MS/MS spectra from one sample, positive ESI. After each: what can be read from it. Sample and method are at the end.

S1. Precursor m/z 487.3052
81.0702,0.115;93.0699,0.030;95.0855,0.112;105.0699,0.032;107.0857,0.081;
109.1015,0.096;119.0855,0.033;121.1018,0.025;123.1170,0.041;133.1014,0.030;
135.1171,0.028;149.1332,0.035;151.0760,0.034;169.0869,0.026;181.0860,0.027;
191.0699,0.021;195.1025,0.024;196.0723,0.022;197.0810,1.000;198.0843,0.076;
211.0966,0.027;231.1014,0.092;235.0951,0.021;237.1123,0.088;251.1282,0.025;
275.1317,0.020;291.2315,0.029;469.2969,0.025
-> Composition C29H43O6+; not identified further. Class: Prenol lipids. (p = 1.00). RT = 458 s.
Peaks: 237.1123 C13H17O4+ | 231.1014 C14H15O3+ | 197.0810 C10H13O4+ | 123.1170 C9H15+ | 109.1015 C8H13+ | 107.0857 C8H11+ | 95.0855 C7H11+ | 81.0702 C6H9+

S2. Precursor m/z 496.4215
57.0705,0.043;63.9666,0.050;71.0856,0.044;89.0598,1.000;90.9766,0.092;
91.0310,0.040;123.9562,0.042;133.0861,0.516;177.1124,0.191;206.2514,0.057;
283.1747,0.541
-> Likely formula C26H54O7 ([M+NH4]+, ion C26H58NO7+). Class: Organooxygen compounds. (p = 0.90). RT = 460 s.
Ranked candidates for C26H54O7 [M+NH4]+: 3,6,9,12,15,18-Hexaoxadotriacontan-1-ol, CCCCCCCCCCCCCCOCCOCCOCCOCCOCCOCCO 0.30 | CCCCCCCCCCCCC(C)OCCOCCOCCOCCOCCOCCO (in silico) 0.07 | something else 0.63
Peaks: 283.1747 C12H27O7+ | 71.0856 C5H11+ | 57.0705 C4H9+

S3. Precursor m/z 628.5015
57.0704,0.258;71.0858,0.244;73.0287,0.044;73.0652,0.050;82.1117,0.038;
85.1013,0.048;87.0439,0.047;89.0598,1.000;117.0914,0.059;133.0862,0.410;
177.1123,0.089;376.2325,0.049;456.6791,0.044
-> Likely formula C32H66O10 ([M+NH4]+, ion C32H70NO10+). Class: Organooxygen compounds. (p = 0.96). RT = 462 s.
Ranked candidates for C32H66O10 [M+NH4]+: CCCCCCCCCCCCCCOCCOCCOCCOCCOCCOCCOCCOCCOCCO 0.50 | something else 0.50
Peaks: 177.1123 C8H17O4+ | 133.0862 C6H13O3+ | 117.0914 C6H13O2+ | 89.0598 C4H9O2+ | 87.0439 C4H7O2+ | 85.1013 C6H13+ | 73.0652 C4H9O+ | 73.0287 C3H5O2+ | 71.0858 C5H11+ | 57.0704 C4H9+

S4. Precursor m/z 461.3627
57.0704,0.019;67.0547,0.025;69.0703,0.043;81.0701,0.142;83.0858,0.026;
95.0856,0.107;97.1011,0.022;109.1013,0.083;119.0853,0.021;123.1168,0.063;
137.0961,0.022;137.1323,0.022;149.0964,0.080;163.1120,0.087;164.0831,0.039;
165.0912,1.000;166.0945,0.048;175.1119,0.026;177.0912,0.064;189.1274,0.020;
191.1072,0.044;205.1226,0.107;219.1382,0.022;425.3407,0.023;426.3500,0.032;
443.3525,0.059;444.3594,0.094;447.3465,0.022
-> Composition C29H49O4+; not identified further. Class: Prenol lipids. (p = 1.00). RT = 465 s.
Peaks: 443.3525 C29H47O3+ (H2O lost) | 205.1226 C13H17O2+ | 191.1072 C12H15O2+ | 177.0912 C11H13O2+ | 165.0912 C10H13O2+ | 163.1120 C11H15O+ | 149.0964 C10H13O+ | 123.1168 C9H15+ | 109.1013 C8H13+ | 95.0856 C7H11+ | 81.0701 C6H9+ | 69.0703 C5H9+

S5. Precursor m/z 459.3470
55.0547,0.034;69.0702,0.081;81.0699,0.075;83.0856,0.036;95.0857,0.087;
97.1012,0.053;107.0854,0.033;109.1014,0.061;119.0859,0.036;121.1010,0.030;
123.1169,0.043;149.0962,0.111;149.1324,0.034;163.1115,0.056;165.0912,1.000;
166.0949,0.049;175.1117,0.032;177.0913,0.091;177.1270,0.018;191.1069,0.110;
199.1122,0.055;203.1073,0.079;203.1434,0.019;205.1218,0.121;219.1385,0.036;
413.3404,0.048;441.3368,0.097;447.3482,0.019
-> Composition C29H47O4+; not identified further. Class: Prenol lipids. (p = 1.00). RT = 467 s.
Peaks: 441.3368 C29H45O3+ (H2O lost) | 413.3404 C28H45O2+ (CH2O2 lost) | 205.1218 C13H17O2+ | 203.1073 C13H15O2+ | 199.1122 C14H15O+ | 191.1069 C12H15O2+ | 177.0913 C11H13O2+ | 165.0912 C10H13O2+ | 163.1115 C11H15O+ | 149.0962 C10H13O+ | 123.1169 C9H15+ | 109.1014 C8H13+ | 97.1012 C7H13+ | 95.0857 C7H11+ | 81.0699 C6H9+ | 69.0702 C5H9+

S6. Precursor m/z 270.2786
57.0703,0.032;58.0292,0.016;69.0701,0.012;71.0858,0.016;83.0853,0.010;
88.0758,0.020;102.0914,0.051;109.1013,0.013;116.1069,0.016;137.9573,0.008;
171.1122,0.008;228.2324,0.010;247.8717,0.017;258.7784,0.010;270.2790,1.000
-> Likely formula C17H35NO ([M+H]+, ion C17H36NO+). Class: Fatty Acyls. (p = 1.00). RT = 469 s.
Ranked candidates for C17H35NO [M+H]+: N-Methyl hexadecanamide, CCCCCCCCCCCCCCCC(=O)NC 0.50 | Heptadecanamide, CCCCCCCCCCCCCCCCC(N)=O 0.03 | something else 0.47
Peaks: 270.2790 C17H36NO+ (precursor) | 228.2324 C14H30NO+ (C3H6 lost) | 116.1069 C6H14NO+ (C11H22 lost) | 109.1013 C8H13+ (C9H23NO lost) | 102.0914 C5H12NO+ (C12H24 lost) | 88.0758 C4H10NO+ (C13H26 lost) | 83.0853 C6H11+ (C11H25NO lost) | 71.0858 C5H11+ (C12H25NO lost) | 69.0701 C5H9+ | 58.0292 C2H4NO+ | 57.0703 C4H9+

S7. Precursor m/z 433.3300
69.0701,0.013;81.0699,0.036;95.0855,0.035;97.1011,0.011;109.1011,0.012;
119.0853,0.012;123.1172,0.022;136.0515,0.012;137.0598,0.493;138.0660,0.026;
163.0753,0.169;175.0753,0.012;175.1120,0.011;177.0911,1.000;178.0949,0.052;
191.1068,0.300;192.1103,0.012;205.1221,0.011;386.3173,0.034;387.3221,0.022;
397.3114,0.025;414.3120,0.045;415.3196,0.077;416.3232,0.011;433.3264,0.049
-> Composition C27H45O4+; not identified further. Class: Prenol lipids. (p = 1.00). RT = 471 s.
Peaks: 433.3264 C27H45O4+ (precursor) | 415.3196 C27H43O3+ (H2O lost) | 191.1068 C12H15O2+ | 177.0911 C11H13O2+ | 163.0753 C10H11O2+ | 137.0598 C8H9O2+

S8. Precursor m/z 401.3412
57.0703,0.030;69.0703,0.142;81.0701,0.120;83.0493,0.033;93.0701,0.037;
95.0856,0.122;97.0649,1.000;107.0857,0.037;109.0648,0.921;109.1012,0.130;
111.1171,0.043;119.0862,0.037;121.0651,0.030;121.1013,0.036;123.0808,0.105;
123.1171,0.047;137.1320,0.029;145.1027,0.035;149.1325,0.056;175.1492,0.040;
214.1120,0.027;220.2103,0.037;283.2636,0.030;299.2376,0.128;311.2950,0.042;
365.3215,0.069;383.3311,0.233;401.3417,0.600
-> Composition C27H45O2+; not identified further. Class: Steroids and steroid derivatives. (p = 1.00). RT = 475 s.
Peaks: 401.3417 C27H45O2+ (precursor) | 383.3311 C27H43O+ (H2O lost) | 365.3215 C27H41+ (2 H2O lost) | 311.2950 C20H39O2+ (C7H6 lost) | 299.2376 C21H31O+ (C6H14O lost) | 149.1325 C11H17+ | 123.1171 C9H15+ | 123.0808 C8H11O+ | 111.1171 C8H15+ | 109.1012 C8H13+ | 109.0648 C7H9O+ | 97.0649 C6H9O+ | 95.0856 C7H11+ | 81.0701 C6H9+ | 69.0703 C5H9+

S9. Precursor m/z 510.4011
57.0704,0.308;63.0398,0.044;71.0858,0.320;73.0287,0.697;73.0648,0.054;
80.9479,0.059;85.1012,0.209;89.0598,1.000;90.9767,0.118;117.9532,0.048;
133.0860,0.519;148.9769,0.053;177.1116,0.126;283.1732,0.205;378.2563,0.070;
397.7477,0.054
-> Likely formula C26H52O8 ([M+NH4]+, ion C26H56NO8+). (p = 0.98). RT = 475 s.
Ranked candidates for C26H52O8 [M+NH4]+: CCCCCCCCCCCCCOCCOCCOCCOCCOCCOCCOC=O (in silico) 0.05 | CCCCCCCCCCCCCC(=O)OCCOCCOCCOCCOCCOCCO 0.05 | something else 0.90
Peaks: 177.1116 C8H17O4+ | 133.0860 C6H13O3+ | 89.0598 C4H9O2+ | 85.1012 C6H13+ | 73.0648 C4H9O+ | 73.0287 C3H5O2+ | 71.0858 C5H11+ | 57.0704 C4H9+

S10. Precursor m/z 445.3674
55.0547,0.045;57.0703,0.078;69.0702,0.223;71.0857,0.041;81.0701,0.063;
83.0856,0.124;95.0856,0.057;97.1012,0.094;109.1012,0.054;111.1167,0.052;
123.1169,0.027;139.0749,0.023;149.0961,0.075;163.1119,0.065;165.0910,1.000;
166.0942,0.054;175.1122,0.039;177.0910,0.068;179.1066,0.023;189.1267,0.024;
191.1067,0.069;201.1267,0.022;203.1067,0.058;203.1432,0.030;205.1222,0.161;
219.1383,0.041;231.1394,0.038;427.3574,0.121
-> Composition C29H49O3+; not identified further. Class: Prenol lipids. (p = 1.00). RT = 478 s.
Peaks: 427.3574 C29H47O2+ (H2O lost) | 219.1383 C14H19O2+ | 205.1222 C13H17O2+ | 203.1067 C13H15O2+ | 191.1067 C12H15O2+ | 177.0910 C11H13O2+ | 165.0910 C10H13O2+ | 163.1119 C11H15O+ | 149.0961 C10H13O+ | 111.1167 C8H15+ | 109.1012 C8H13+ | 97.1012 C7H13+ | 95.0856 C7H11+ | 83.0856 C6H11+ | 81.0701 C6H9+ | 71.0857 C5H11+ | 69.0702 C5H9+ | 57.0703 C4H9+ | 55.0547 C4H7+

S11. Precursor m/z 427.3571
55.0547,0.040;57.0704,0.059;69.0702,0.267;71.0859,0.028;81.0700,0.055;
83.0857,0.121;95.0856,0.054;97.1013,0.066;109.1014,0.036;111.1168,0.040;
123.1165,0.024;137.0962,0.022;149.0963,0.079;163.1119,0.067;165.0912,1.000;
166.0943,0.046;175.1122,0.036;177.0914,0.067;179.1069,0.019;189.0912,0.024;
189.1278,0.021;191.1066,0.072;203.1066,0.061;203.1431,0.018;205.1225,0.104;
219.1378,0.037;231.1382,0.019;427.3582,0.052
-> Composition C29H47O2+; not identified further. Class: Prenol lipids. (p = 0.99). RT = 479 s.
Peaks: 427.3582 C29H47O2+ (precursor) | 205.1225 C13H17O2+ | 203.1066 C13H15O2+ | 191.1066 C12H15O2+ | 177.0914 C11H13O2+ | 165.0912 C10H13O2+ | 163.1119 C11H15O+ | 149.0963 C10H13O+ | 97.1013 C7H13+ | 95.0856 C7H11+ | 83.0857 C6H11+ | 81.0700 C6H9+ | 69.0702 C5H9+ | 57.0704 C4H9+ | 55.0547 C4H7+

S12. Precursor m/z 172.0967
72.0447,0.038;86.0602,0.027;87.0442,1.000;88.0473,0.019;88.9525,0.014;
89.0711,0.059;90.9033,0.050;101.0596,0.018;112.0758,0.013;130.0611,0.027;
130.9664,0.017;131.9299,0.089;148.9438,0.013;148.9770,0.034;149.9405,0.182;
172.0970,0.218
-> Composition C8H14NO3+; not identified further. (p = 0.91). RT = 487 s.
Peaks: 172.0970 C8H14NO3+ (precursor) | 87.0442 C4H7O2+ (C4H7NO lost)

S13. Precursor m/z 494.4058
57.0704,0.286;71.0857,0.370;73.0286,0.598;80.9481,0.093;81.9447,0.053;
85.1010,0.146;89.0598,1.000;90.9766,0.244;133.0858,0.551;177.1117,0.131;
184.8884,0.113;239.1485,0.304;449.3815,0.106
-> Likely formula C26H52O7 ([M+NH4]+, ion C26H56NO7+). Class: Carboxylic acids and derivatives. (p = 0.91). RT = 515 s.
Ranked candidates for C26H52O7 [M+NH4]+: CCCCCCCCCCCCCCCOCCOCCOCCOCCOCCOC=O (in silico) 0.09 | CCCCCCCCCCCCCCCC(=O)OCCOCCOCCOCCOCCO 0.05 | something else 0.86
Peaks: 239.1485 C10H23O6+ | 85.1010 C6H13+ | 73.0286 C3H5O2+ | 71.0857 C5H11+ | 57.0704 C4H9+

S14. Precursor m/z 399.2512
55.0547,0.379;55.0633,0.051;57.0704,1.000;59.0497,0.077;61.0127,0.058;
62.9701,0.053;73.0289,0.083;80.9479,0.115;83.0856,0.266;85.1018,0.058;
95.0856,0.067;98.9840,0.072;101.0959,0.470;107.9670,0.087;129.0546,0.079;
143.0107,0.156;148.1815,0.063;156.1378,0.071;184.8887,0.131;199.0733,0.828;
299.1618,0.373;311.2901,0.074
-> [M+H]+ of C18H39O7P: Tri(butoxyethyl)phosphate, CCCCOCCOP(=O)(OCCOCCCC)OCCOCCCC. Class: Organic phosphoric acids and derivatives. (p = 0.95). RT = 524 s.
Ranked candidates for C18H39O7P [M+H]+: Tri(butoxyethyl)phosphate, CCCCOCCOP(=O)(OCCOCCCC)OCCOCCCC 0.95 | something else 0.05
Peaks: 299.1618 C12H28O6P+ (piece *OP(=O)(OCCOCCCC)OCCOCCCC) | 199.0733 C6H16O5P+ | 143.0107 C2H8O5P+ | 129.0546 C6H9O3+ | 101.0959 C6H13O+ (piece *CCOCCCC) | 98.9840 H4O4P+ | 95.0856 C7H11+ | 85.1018 C6H13+ | 83.0856 C6H11+ | 73.0289 C3H5O2+ | 59.0497 C3H7O+ | 57.0704 C4H9+ (piece *CCCC) | 55.0547 C4H7+

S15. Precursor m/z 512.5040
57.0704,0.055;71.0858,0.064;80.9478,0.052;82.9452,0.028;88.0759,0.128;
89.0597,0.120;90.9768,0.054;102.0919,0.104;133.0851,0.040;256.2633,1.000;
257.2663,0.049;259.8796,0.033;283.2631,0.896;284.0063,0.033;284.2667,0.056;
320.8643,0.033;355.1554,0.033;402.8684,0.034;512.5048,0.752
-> Composition C32H66NO3+; not identified further. (p = 0.99). RT = 524 s.
Peaks: 512.5048 C32H66NO3+ (precursor) | 283.2631 C18H35O2+ | 256.2633 C16H34NO+ | 102.0919 C5H12NO+ | 88.0759 C4H10NO+ | 71.0858 C5H11+ | 57.0704 C4H9+

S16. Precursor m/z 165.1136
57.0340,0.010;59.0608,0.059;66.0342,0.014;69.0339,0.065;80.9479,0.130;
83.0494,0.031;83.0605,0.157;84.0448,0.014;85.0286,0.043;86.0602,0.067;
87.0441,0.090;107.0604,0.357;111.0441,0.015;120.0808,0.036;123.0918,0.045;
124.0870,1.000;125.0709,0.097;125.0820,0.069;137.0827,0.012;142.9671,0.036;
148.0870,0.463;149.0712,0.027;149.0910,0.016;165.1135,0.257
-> Composition C8H13N4+; not identified further. (p = 1.00). RT = 531 s.
Peaks: 165.1135 C8H13N4+ (precursor) | 148.0870 C8H10N3+ (NH3 lost) | 125.0820 C5H9N4+ (C3H4 lost) | 124.0870 C6H10N3+ (C2H3N lost) | 123.0918 C7H11N2+ (CH2N2 lost) | 107.0604 C6H7N2+ (C2H6N2 lost) | 83.0605 C4H7N2+ (C4H6N2 lost) | 59.0608 C2H7N2+ (C6H6N2 lost)

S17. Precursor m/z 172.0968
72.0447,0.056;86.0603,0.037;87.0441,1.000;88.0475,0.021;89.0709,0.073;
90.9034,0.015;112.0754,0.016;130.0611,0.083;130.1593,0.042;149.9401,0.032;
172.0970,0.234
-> Composition C8H14NO3+; not identified further. (p = 0.91). RT = 540 s.
Peaks: 172.0970 C8H14NO3+ (precursor) | 87.0441 C4H7O2+ (C4H7NO lost) | 72.0447 C3H6NO+ (C5H8O2 lost)

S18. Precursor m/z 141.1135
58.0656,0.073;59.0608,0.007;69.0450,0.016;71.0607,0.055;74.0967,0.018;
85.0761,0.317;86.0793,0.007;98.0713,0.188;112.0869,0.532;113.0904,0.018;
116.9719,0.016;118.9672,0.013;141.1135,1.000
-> Level 2: Methenamine | C6H12N4 | [M+H]+ | C1N2CN3CN1CN(C2)C3. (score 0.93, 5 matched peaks). RT = 548 s.
Peaks: 141.1135 C6H13N4+ (precursor) | 112.0869 C5H10N3+ (CH3N lost) | 98.0713 C4H8N3+ (C2H5N lost) | 85.0761 C4H9N2+ (C2H4N2 lost) | 71.0607 C3H7N2+ (C3H6N2 lost) | 58.0656 C3H8N+ (C3H5N3 lost)

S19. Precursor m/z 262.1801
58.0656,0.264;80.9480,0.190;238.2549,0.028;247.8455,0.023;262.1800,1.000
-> Composition C16H24NO2+; not identified further. (p = 0.95). RT = 557 s.
Ranked candidates for C16H25NO3 [M+H-H2O]+: Axomadol, COc1cccc(C2(O)CC(O)CCC2CN(C)C)c1 0.30 | something else 0.70
Peaks: 262.1800 C16H24NO2+ (precursor) | 58.0656 C3H8N+

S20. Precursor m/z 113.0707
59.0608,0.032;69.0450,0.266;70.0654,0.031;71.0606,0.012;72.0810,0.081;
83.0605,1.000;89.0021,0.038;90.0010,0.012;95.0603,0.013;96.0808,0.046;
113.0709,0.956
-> Composition C5H9N2O+; not identified further. (p = 1.00). RT = 562 s.
Peaks: 113.0709 C5H9N2O+ (precursor) | 83.0605 C4H7N2+ (CH2O lost) | 69.0450 C3H5N2+ (C2H4O lost)

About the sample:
Organism: Mus musculus
Mass spectrometer: Q Exactive
Preparation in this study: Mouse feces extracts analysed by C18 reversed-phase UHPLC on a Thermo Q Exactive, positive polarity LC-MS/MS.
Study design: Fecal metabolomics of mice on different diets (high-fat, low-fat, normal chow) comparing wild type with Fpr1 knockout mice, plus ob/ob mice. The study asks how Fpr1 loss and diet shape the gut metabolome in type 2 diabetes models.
Material: feces
Genotype: wild type
Medium: high-fat diet
Project: SEED - Fpr1
Keywords: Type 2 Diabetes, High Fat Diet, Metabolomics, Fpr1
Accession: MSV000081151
